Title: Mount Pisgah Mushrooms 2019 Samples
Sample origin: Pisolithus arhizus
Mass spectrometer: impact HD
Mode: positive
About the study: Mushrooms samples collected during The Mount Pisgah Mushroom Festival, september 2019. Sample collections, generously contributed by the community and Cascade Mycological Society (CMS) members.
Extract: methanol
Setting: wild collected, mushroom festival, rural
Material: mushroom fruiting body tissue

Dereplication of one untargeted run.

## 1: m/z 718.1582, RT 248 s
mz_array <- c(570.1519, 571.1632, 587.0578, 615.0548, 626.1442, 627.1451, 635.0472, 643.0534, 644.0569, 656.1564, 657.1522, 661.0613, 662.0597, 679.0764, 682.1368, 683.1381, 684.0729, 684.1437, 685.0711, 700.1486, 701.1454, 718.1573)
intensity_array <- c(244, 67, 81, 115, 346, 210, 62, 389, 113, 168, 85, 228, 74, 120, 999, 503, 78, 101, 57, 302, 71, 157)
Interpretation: C26H27F3N7O14+ fits the precursor and fragments; [M+H]+ of C26H26F3N7O14. Structure not assigned.
Annotated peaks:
  718.1573 C26H27F3N7O14+ precursor
  700.1486 C26H25F3N7O13+ (H2O lost)
  683.1381 C26H25F2N6O14+ (H2FN lost)
  682.1368 C26H23F3N7O12+ (2 H2O lost)
  615.0548 C21H14F3N6O13+ (C5H13NO lost)

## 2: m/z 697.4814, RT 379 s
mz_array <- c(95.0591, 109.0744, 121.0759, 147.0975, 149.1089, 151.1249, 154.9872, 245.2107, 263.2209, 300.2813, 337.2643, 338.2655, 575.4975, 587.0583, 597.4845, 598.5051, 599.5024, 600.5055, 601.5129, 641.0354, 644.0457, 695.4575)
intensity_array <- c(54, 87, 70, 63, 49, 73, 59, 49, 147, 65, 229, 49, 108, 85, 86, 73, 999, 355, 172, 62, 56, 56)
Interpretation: C39H70O8P+; most likely C39H69O8P as [M+H]+. No structure assigned.
Annotated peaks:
  599.5024 C39H67O4+ (H3PO4 lost)
  597.4845 C39H65O4+ (H5O4P lost)
  263.2209 C14H31O4+
  245.2107 C14H29O3+

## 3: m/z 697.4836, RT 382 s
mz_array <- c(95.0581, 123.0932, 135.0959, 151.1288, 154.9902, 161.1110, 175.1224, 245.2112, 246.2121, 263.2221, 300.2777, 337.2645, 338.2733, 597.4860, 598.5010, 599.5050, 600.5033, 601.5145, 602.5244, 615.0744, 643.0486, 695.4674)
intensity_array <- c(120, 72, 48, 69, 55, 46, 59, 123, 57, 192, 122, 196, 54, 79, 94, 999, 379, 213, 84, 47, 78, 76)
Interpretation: C39H70O8P+; most likely C39H69O8P as [M+H]+. No structure assigned. Likely class: Glycerophospholipids.
Annotated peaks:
  599.5050 C39H67O4+ (H3PO4 lost)
  597.4860 C39H65O4+ (H5O4P lost)
  263.2221 C14H31O4+
  245.2112 C14H29O3+
  154.9902 C6H4O3P+

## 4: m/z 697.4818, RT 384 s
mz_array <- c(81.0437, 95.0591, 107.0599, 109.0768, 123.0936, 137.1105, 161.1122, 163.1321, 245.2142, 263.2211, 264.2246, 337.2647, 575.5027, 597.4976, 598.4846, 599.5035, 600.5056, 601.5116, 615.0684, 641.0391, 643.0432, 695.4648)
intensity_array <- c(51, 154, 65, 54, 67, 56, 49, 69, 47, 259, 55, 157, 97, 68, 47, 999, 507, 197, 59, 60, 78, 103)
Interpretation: C39H70O8P+; most likely C39H69O8P as [M+H]+. No structure assigned. Likely class: Glycerophospholipids.
Annotated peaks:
  599.5035 C39H67O4+ (H3PO4 lost)
  597.4976 C36H70O4P+ (C3O4 lost)
  575.5027 C37H67O4+ (C2H3O4P lost)
  263.2211 C14H31O4+
  163.1321 C8H19O3+

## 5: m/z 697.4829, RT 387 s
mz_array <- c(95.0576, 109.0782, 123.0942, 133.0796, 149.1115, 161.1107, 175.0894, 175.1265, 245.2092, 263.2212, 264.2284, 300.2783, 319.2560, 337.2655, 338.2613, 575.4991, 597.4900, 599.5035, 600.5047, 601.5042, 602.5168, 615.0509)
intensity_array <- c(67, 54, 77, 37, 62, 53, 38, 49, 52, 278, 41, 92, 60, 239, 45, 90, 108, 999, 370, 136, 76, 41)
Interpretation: C39H70O8P+; most likely C39H69O8P as [M+H]+. No structure assigned. Likely class: Glycerophospholipids.
Annotated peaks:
  599.5035 C39H67O4+ (H3PO4 lost)
  597.4900 C39H65O4+ (H5O4P lost)
  263.2212 C14H31O4+
